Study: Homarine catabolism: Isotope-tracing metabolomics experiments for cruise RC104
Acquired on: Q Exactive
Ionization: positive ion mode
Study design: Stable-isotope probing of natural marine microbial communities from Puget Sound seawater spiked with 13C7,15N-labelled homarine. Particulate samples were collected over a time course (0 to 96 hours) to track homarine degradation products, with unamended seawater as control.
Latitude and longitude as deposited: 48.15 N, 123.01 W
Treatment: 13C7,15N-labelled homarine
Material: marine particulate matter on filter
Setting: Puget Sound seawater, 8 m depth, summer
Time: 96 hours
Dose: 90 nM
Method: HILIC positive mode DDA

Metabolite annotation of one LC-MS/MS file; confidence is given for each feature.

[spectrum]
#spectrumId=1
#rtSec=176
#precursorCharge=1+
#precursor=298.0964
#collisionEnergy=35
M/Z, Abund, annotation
136.0618, 1000, C5H6N5+ protonated adenine
298.0963, 164, C11H16N5O3S+ (precursor)
87.0445, 71, 
61.0114, 40, C2H5S+
197.1283, 29, 
281.1859, 28, 
257.2664, 27, 
163.0425, 27, C6H11O3S+ (*C1OC(CSC)C(O)C1O)
145.0321, 25, C6H9O2S+ (loss of C5H7N5O)
226.8365, 24, 
75.0269, 23, C3H7S+
131.0342, 23, 
210.1853, 22, 
132.0506, 21, 
Call: C11H15N5O3S, seen as [M+H]+. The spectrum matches 5'-methylthioadenosine, CSCC1OC(n2cnc3c(N)ncnc32)C(O)C1O (MSI level 2). Compound class: Nucleosides, nucleotides, and analogues > 5-deoxyribonucleosides.

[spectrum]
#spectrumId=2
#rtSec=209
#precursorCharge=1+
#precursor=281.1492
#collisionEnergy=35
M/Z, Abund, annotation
72.0815, 1000, C4H10N+ valine immonium
136.0757, 234, C8H10NO+ tyrosine immonium
182.0807, 115, C9H12NO3+ (*NC(Cc1ccc(O)cc1)C(=O)O)
281.1494, 102, C14H21N2O4+ (precursor)
165.0546, 58, C9H9O3+ (*C(Cc1ccc(O)cc1)C(=O)O)
55.0550, 57, C4H7+
91.0547, 29, 
119.0491, 26, C8H7O+ (loss of C6H14N2O3)
104.0786, 24, 
226.8507, 24, 
107.0494, 22, 
141.1128, 20, 
Call: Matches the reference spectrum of Val-Tyr. Formula C14H20N2O4, ion [M+H]+, structure CC(C)C(N)C(=O)NC(Cc1ccc(O)cc1)C(=O)O. Belongs to Organic acids and derivatives / Carboxylic acids and derivatives.

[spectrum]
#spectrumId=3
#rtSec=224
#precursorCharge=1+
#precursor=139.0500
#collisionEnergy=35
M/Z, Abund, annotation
121.0397, 1000, C6H5N2O+ (loss of H2O)
139.0502, 99, C6H7N2O2+ (precursor)
93.0451, 30, 
56.9655, 25, 
Call: C6H7N2O2+; most likely C6H6N2O2 as [M+H]+. No structure assigned.
Ranked candidates for C6H6N2O2 [M+H]+: Urocanic acid, O=C(O)C=Cc1cnc[nH]1, p=49%; 2-aminonicotinic acid, Nc1ncccc1C(=O)O, p=8%; none of these, p=43%

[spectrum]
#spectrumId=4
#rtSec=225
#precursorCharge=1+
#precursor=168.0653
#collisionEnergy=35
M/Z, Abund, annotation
150.0548, 1000, C8H8NO2+ (loss of H2O)
168.0660, 524, C8H10NO3+ (precursor)
122.0601, 100, C7H8NO+ (loss of CH2O2)
144.9694, 52, 
94.0655, 47, C6H8N+ (loss of C2H2O3)
123.0106, 46, 
95.0607, 44, 
66.9107, 41, 
56.9765, 33, 
75.9421, 31, 
135.1695, 29, 
Call: C8H10NO3+; most likely C8H9NO3 as [M+H]+. No structure assigned. Likely class: Pyridines and derivatives.
Ranked candidates for C8H9NO3 [M+H]+: Pyridoxal, Cc1ncc(CO)c(C=O)c1O, p=15%; none of these, p=85%

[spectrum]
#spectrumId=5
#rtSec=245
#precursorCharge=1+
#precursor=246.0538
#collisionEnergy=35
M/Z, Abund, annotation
246.0540, 1000, C8H12N3O4S+ (precursor)
200.0487, 401, C7H10N3O2S+ (loss of CH2O2)
138.1025, 252, C7H12N3+ (loss of CO4S)
95.0607, 170, C5H7N2+ (loss of C3H5NO4S)
86.0970, 145, C5H12N+ (loss of C3N2O4S)
111.0555, 127, C5H7N2O+ (loss of C3H5NO3S)
85.0289, 57, C4H5O2+ (loss of C4H7N3O2S)
97.0763, 52, C5H9N2+ (loss of C3H3NO4S)
152.0815, 47, C7H10N3O+ (loss of CH2O3S)
133.0608, 46, C4H9N2O3+ (loss of C4H3NOS)
72.0814, 33, C4H10N+ (loss of C4H2N2O4S)
109.0763, 33, C6H9N2+ (loss of C2H3NO4S)
135.0789, 31, 
94.0291, 30, C5H4NO+ (loss of C3H8N2O3S)
87.0557, 28, C3H7N2O+ (loss of C5H5NO3S)
54.0346, 27, C3H4N+ (loss of C5H8N2O4S)
229.1186, 26, 
59.0611, 26, C2H7N2+ (loss of C6H5NO4S)
187.1075, 23, 
218.0592, 21, C7H12N3O3S+ (loss of CO)
88.0397, 20, C3H6NO2+ (loss of C5H6N2O2S)
143.1177, 18, 
226.8330, 17, 
201.8819, 17, 
198.8259, 17, 
200.1390, 16, 
75.8733, 16, 
159.0221, 15, 
Call: Best ion formula, uncertain: C8H12N3O4S+.

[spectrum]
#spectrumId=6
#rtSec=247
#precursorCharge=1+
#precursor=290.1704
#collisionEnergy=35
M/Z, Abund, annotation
86.0969, 1000, C5H12N+
173.1284, 480, C8H17N2O2+ (loss of C4H7NO3)
143.1178, 439, C7H15N2O+ (loss of C5H9NO4)
242.2478, 398, 
159.0762, 383, C6H11N2O3+ (loss of C6H13NO2)
72.0815, 368, C4H10N+
74.0607, 356, C3H8NO+
131.0814, 346, C5H11N2O2+ (loss of C7H13NO3)
201.1235, 268, C9H17N2O3+ (loss of C3H7NO2)
132.1021, 204, C6H14NO2+ (loss of C6H10N2O3)
157.1337, 191, C8H17N2O+ (loss of C4H7NO4)
171.1126, 163, C8H15N2O2+ (loss of C4H9NO3)
88.0763, 148, C4H10NO+
185.1285, 128, C9H17N2O2+ (loss of C3H7NO3)
60.0450, 121, C2H6NO+
272.1602, 104, C12H22N3O4+ (loss of H2O)
290.1702, 88, C12H24N3O5+ (precursor)
69.0705, 77, C5H9+
191.1023, 77, C7H15N2O4+ (loss of C5H9NO)
56.0502, 71, C3H6N+
279.1496, 68, 
226.0643, 59, 
82.9616, 52, 
Call: C12H24N3O5+; most likely C12H23N3O5 as [M+H]+. No structure assigned.
Ranked candidates for C12H23N3O5 [M+H]+: Ser-Ala-Ile, CCC(C)C(NC(=O)C(C)NC(=O)C(N)CO)C(=O)O, p=22%; Ala-Ser-Ile, CCC(C)C(NC(=O)C(CO)NC(=O)C(C)N)C(=O)O, p=4%; none of these, p=74%

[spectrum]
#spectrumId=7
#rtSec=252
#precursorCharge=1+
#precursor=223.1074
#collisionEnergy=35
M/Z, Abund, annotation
120.0809, 1000, C8H10N+ (loss of C3H5NO3)
166.0862, 532, C9H12NO2+ (loss of C2H3NO)
177.1020, 180, C10H13N2O+ (loss of CH2O2)
149.0231, 152, C8H5O3+ (loss of C3H10N2)
99.0443, 125, C5H7O2+ (loss of C6H8N2O)
223.1076, 74, C11H15N2O3+ (precursor)
177.0544, 46, C10H9O3+ (loss of CH6N2)
149.0595, 33, 
72.9261, 26, 
72.9238, 24, 
72.9106, 23, 
Call: Glycyl-phenylalanine, NCC(=O)NC(Cc1ccccc1)C(=O)O or a close isomer (C11H14N2O3, [M+H]+). Likely class: Carboxylic acids and derivatives.
Ranked candidates for C11H14N2O3 [M+H]+: Glycyl-phenylalanine, NCC(=O)NC(Cc1ccccc1)C(=O)O, p=92%; none of these, p=8%

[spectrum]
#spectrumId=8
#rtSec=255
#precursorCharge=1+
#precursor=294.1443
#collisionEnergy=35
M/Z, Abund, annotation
120.0809, 1000, C8H10N+ (loss of C6H10N2O4)
147.0760, 345, C5H11N2O3+ (loss of C9H9NO)
166.0859, 332, C9H12NO2+ (loss of C5H8N2O2)
221.1169, 317, C13H17O3+ (loss of CH3N3O)
294.1436, 276, C14H20N3O4+ (precursor)
84.0448, 239, C4H6NO+
276.1338, 215, C14H18N3O3+ (loss of H2O)
277.1179, 181, C14H17N2O4+ (loss of NH3)
101.0712, 144, C4H9N2O+ (loss of C10H11NO3)
83.0609, 139, C4H7N2+
85.0289, 135, C4H5O2+
130.0499, 127, C5H8NO3+ (loss of C9H12N2O)
277.2159, 112, 
277.1780, 110, 
231.1125, 104, C13H15N2O2+ (loss of CH5NO2)
57.0706, 99, C4H9+
231.9552, 98, 
129.0661, 90, C5H9N2O2+ (loss of C9H11NO2)
86.0966, 87, C5H12N+
131.0964, 85, 
216.7793, 83, 
185.0970, 76, C13H13O+ (loss of CH7N3O3)
Call: C14H20N3O4+; most likely C14H19N3O4 as [M+H]+. No structure assigned. Likely class: Carboxylic acids and derivatives.
Ranked candidates for C14H19N3O4 [M+H]+: Gln-Phe, NC(=O)CCC(N)C(=O)NC(Cc1ccccc1)C(=O)O, p=46%; none of these, p=54%

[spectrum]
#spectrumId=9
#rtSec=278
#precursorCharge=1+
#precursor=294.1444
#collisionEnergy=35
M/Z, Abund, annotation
120.0809, 1000, C8H10N+ (loss of C6H10N2O4)
276.1339, 664, C14H18N3O3+ (loss of H2O)
221.1170, 538, C13H17O3+ (loss of CH3N3O)
84.0450, 511, C4H6NO+
83.0609, 414, C4H7N2+
277.1181, 403, C14H17N2O4+ (loss of NH3)
166.0864, 360, C9H12NO2+ (loss of C5H8N2O2)
85.0288, 286, C4H5O2+
231.1116, 203, 
294.1453, 193, C14H20N3O4+ (precursor)
147.0763, 188, C5H11N2O3+ (loss of C9H9NO)
57.0706, 132, C4H9+
234.0774, 124, C12H12NO4+ (loss of C2H8N2)
67.0096, 119, 
141.1365, 119, 
180.0820, 115, C13H10N+ (loss of CH10N2O4)
187.0770, 111, 
126.1097, 108, 
60.9025, 108, 
52.0817, 107, 
71.0922, 102, 
Call: C14H20N3O4+; most likely C14H19N3O4 as [M+H]+. No structure assigned. Likely class: Carboxylic acids and derivatives.
Ranked candidates for C14H19N3O4 [M+H]+: Gln-Phe, NC(=O)CCC(N)C(=O)NC(Cc1ccccc1)C(=O)O, p=46%; none of these, p=54%

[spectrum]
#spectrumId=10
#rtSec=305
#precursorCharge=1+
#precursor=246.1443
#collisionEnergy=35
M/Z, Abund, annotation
86.0969, 1000, C5H12N+ (loss of C5H8N2O4)
133.0609, 408, C4H9N2O3+ (loss of C6H11NO)
246.1443, 280, C10H20N3O4+ (precursor)
229.1182, 229, C10H17N2O4+ (loss of NH3)
87.0558, 172, C3H7N2O+ (loss of C7H13NO3)
166.0863, 157, C9H12NO2+ (loss of CH8N2O2)
212.0918, 146, 
72.0815, 140, C4H10N+ (loss of C6H10N2O4)
141.1021, 140, C7H13N2O+ (loss of C3H7NO3)
147.0764, 138, C5H11N2O3+ (loss of C5H9NO)
187.1074, 95, C8H15N2O3+ (loss of C2H5NO)
200.0485, 85, 
95.0607, 73, C5H7N2+ (loss of C5H13NO4)
132.1019, 70, C6H14NO2+ (loss of C4H6N2O2)
200.1397, 70, C9H18N3O2+ (loss of CH2O2)
130.0496, 66, C5H8NO3+ (loss of C5H12N2O)
143.1177, 62, C7H15N2O+ (loss of C3H5NO3)
69.0705, 62, C5H9+ (loss of C5H11N3O4)
211.1078, 42, C10H15N2O3+ (loss of H2O + NH3)
110.0238, 38, 
113.1076, 37, 
111.0554, 35, 
175.9218, 35, 
132.9415, 35, 
125.1087, 31, 
200.0704, 30, 
120.0656, 29, 
138.1027, 28, 
Call: C10H20N3O4+; most likely C10H19N3O4 as [M+H]+. No structure assigned. Likely class: Carboxylic acids and derivatives.

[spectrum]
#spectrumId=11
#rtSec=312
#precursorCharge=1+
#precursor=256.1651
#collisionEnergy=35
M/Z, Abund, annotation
88.0761, 1000, C4H10NO+ (loss of C8H12N2O2)
57.0705, 708, C4H9+ (loss of C8H13N3O3)
222.0527, 662, 
97.1013, 625, C7H13+ (loss of C5H9N3O3)
193.1336, 610, C11H17N2O+ (loss of CH5NO2)
89.0598, 596, 
198.0797, 550, 
58.0665, 519, 
Call: Composition C12H22N3O3+; not identified further. This ion alone may not settle the call.

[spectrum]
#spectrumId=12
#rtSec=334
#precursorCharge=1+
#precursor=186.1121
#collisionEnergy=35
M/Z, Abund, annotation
186.1126, 1000, C9H16NO3+ (precursor)
168.1020, 676, C9H14NO2+ (loss of H2O)
150.0916, 462, C9H12NO+ (loss of 2 H2O)
138.0546, 334, C7H8NO2+ (loss of C2H8O)
144.0656, 325, C6H10NO3+ (loss of C3H6)
142.1587, 291, 
116.1072, 274, C6H14NO+ (loss of C3H2O2)
162.9926, 267, 
126.0547, 260, C6H8NO2+ (loss of C3H8O)
96.0297, 245, 
68.0504, 215, C4H6N+ (loss of C5H10O3)
57.0705, 206, C4H9+ (loss of C5H7NO3)
Call: Composition C9H16NO3+; not identified further.
Ranked candidates for C9H15NO3 [M+H]+: 3-[[5-(hydroxymethyl)furan-2-yl]methylamino]propan-1-ol, OCCCNCc1ccc(CO)o1, p=10%; none of these, p=90%

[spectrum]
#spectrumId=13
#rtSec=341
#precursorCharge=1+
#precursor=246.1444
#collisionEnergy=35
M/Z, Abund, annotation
86.0970, 1000, C5H12N+ (loss of C5H8N2O4)
133.0609, 320, C4H9N2O3+ (loss of C6H11NO)
214.1505, 307, 
246.1444, 300, C10H20N3O4+ (precursor)
147.0763, 287, C5H11N2O3+ (loss of C5H9NO)
72.0814, 247, C4H10N+ (loss of C6H10N2O4)
130.0500, 226, C5H8NO3+ (loss of C5H12N2O)
229.1183, 182, C10H17N2O4+ (loss of NH3)
87.0558, 163, C3H7N2O+ (loss of C7H13NO3)
212.0919, 156, 
214.1373, 146, 
187.1074, 144, C8H15N2O3+ (loss of C2H5NO)
166.0864, 115, C9H12NO2+ (loss of CH8N2O2)
129.1022, 102, C6H13N2O+ (loss of C4H7NO3)
141.1021, 90, C7H13N2O+ (loss of C3H7NO3)
183.1125, 74, C9H15N2O2+ (loss of CH5NO2)
110.0241, 52, C5H4NO2+ (loss of C5H16N2O2)
69.0705, 43, C5H9+ (loss of C5H11N3O4)
82.0563, 37, 
118.0864, 35, 
222.2247, 34, 
66.8903, 32, 
186.9921, 30, 
83.0182, 29, 
87.0247, 27, 
176.8795, 27, 
Call: C10H20N3O4+; most likely C10H19N3O4 as [M+H]+. No structure assigned. Likely class: Carboxylic acids and derivatives.

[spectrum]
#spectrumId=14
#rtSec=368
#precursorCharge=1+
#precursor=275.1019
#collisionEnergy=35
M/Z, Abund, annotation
138.0549, 1000, C7H8NO2+ (loss of C7H7NO2)
94.0656, 167, C6H8N+ (loss of C8H7NO4)
159.0276, 89, 
234.0767, 21, 
Call: Composition C14H15N2O4+; not identified further.

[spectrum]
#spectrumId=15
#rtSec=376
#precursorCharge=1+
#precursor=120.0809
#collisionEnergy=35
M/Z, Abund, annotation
120.0808, 1000, C8H10N+ (precursor)
103.0545, 172, C8H7+ (loss of NH3)
93.0703, 65, C7H9+ (loss of HCN)
91.0545, 14, C7H7+ (loss of CH3N)
97.0481, 11, 
96.0448, 7, 
118.0654, 6, 
Call: Composition C8H10N+; not identified further.

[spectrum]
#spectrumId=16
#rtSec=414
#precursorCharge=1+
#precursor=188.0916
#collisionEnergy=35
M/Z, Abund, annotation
188.0917, 1000, C8H14NO4+ (precursor)
152.0706, 197, C8H10NO2+ (loss of 2 H2O)
140.0706, 147, C7H10NO2+ (loss of CH4O2)
110.0603, 105, C6H8NO+ (loss of C2H6O3)
142.0862, 91, C7H12NO2+ (loss of CH2O2)
170.0811, 51, C8H12NO3+ (loss of H2O)
165.0081, 47, 
124.0757, 40, C7H10NO+ (loss of CH2O2 + H2O)
114.0553, 32, C5H8NO2+ (loss of C3H6O2)
111.0681, 23, 
88.0762, 21, C4H10NO+ (loss of C4H4O3)
62.9824, 18, 
125.0473, 17, 
92.0499, 16, C6H6N+ (loss of C2H8O4)
137.0470, 14, 
138.0550, 13, C7H8NO2+ (loss of CH6O2)
123.9819, 13, 
104.0710, 13, C4H10NO2+ (loss of C4H4O2)
96.0448, 13, C5H6NO+ (loss of C3H8O3)
86.0606, 11, C4H8NO+ (loss of C4H6O3)
125.0598, 11, C7H9O2+ (loss of CH5NO2)
173.0683, 10, 
82.0658, 10, C5H8N+ (loss of C3H6O4)
80.0499, 9, C5H6N+ (loss of C3H8O4)
112.0759, 9, C6H10NO+ (loss of C2H4O3)
94.0657, 8, C6H8N+ (loss of C2H6O4)
117.0743, 8, 
120.0445, 8, C7H6NO+ (loss of CH8O3)
Call: C8H14NO4+; most likely C8H13NO4 as [M+H]+. No structure assigned.
Ranked candidates for C8H13NO4 [M+H]+: COC1=C(N)CC(O)(CO)CC1=O, p=48%; none of these, p=52%

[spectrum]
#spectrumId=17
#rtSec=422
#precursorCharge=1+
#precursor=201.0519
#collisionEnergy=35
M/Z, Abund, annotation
98.9845, 1000, H4O4P+ (loss of C5H10O2)
127.0154, 643, C2H8O4P+ (loss of C3H6O2)
116.9949, 39, 
201.0520, 30, C5H14O6P+ (precursor)
140.0105, 27, 
75.0447, 21, 
Call: C5H14O6P+; most likely C5H13O6P as [M+H]+. No structure assigned.
Ranked candidates for C5H13O6P [M+H]+: 2,3-dihydroxypropyl ethyl hydrogen phosphate, CCOP(=O)(O)OCC(O)CO, p=39%; 1,3-dihydroxypropan-2-yl ethyl hydrogen phosphate, CCOP(=O)(O)OC(CO)CO, p=19%; none of these, p=42%

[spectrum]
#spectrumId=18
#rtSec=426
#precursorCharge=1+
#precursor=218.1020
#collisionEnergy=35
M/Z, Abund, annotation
200.0915, 1000, C9H14NO4+ (loss of H2O)
218.1025, 391, C9H16NO5+ (precursor)
188.0917, 243, 
152.0705, 228, C8H10NO2+ (loss of CH6O3)
164.0706, 157, C9H10NO2+ (loss of 3 H2O)
122.0601, 111, C7H8NO+ (loss of C2H8O4)
182.0809, 88, C9H12NO3+ (loss of 2 H2O)
140.0706, 77, C7H10NO2+ (loss of C2H6O3)
110.0602, 64, C6H8NO+ (loss of C3H8O4)
85.0289, 62, C4H5O2+ (loss of C5H11NO3)
142.0863, 45, 
124.0758, 39, C7H10NO+ (loss of C2H6O4)
154.0862, 29, C8H12NO2+ (loss of CH2O2 + H2O)
111.0443, 24, 
98.0605, 24, C5H8NO+ (loss of C4H8O4)
108.0808, 21, C7H10N+ (loss of C2H6O5)
92.0498, 20, 
Call: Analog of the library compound (CCCNC(C=O)C(O)C(O)C(O)CO); mass difference -4.0313, -H4. 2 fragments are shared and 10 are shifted. So [M+H]+ of C9H15NO5. The formula is firmer than the structure.

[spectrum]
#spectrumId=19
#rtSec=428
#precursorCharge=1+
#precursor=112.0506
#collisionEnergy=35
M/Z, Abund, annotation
112.0507, 1000, C4H6N3O+ (precursor)
95.0244, 79, C4H3N2O+ (loss of NH3)
69.0454, 24, C3H5N2+ (loss of HNCO)
94.0404, 10, C4H4N3+ (loss of H2O)
Call: Composition C4H6N3O+; not identified further. Likely class: Diazines. Possibly formed in the source.

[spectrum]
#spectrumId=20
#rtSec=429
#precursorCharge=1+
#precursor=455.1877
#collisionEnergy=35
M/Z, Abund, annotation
112.0508, 1000, C4H6N3O+
228.0975, 87, C9H14N3O4+
Call: Composition C18H27N6O8+; not identified further. Likely class: Pyrimidine nucleosides.
Ranked candidates for C9H13N3O4 [2M+H]+: Deoxycytidine, N=c1ccn(C2CC(O)C(CO)O2)c(O)n1, p=30%; CC1OC(n2ccc(N)nc2=O)C(O)C1O, p=3%; none of these, p=67%

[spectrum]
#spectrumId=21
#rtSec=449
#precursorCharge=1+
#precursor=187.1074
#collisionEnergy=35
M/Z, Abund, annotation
70.0658, 1000, C4H8N+ (loss of C4H7NO3)
116.0708, 661, C5H10NO2+ (loss of C3H5NO)
128.9535, 488, 
187.1075, 397, C8H15N2O3+ (precursor)
143.0079, 138, 
170.1176, 133, 
62.9824, 119, 
88.0220, 117, 
169.1331, 44, 
124.1120, 38, 
160.9648, 35, 
141.1022, 32, 
135.0798, 29, 
66.0484, 28, 
72.0133, 28, 
62.9581, 23, 
Call: C8H15N2O3+; most likely C8H14N2O3 as [M+H]+. No structure assigned. Likely class: Carboxylic acids and derivatives.
Ranked candidates for C8H14N2O3 [M+H]+: Alanyl-proline, CC(N)C(=O)N1CCCC1C(=O)O, p=43%; 1-[2-(methylamino)acetyl]pyrrolidine-2-carboxylic acid, CNCC(=O)N1CCCC1C(=O)O, p=4%; none of these, p=53%

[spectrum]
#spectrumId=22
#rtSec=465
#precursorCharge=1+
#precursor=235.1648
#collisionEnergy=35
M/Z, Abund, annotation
118.0863, 1000, C5H12NO2+ (loss of C5H11NO2)
235.1657, 24, C10H23N2O4+ (precursor)
Call: Composition C10H23N2O4+; not identified further.
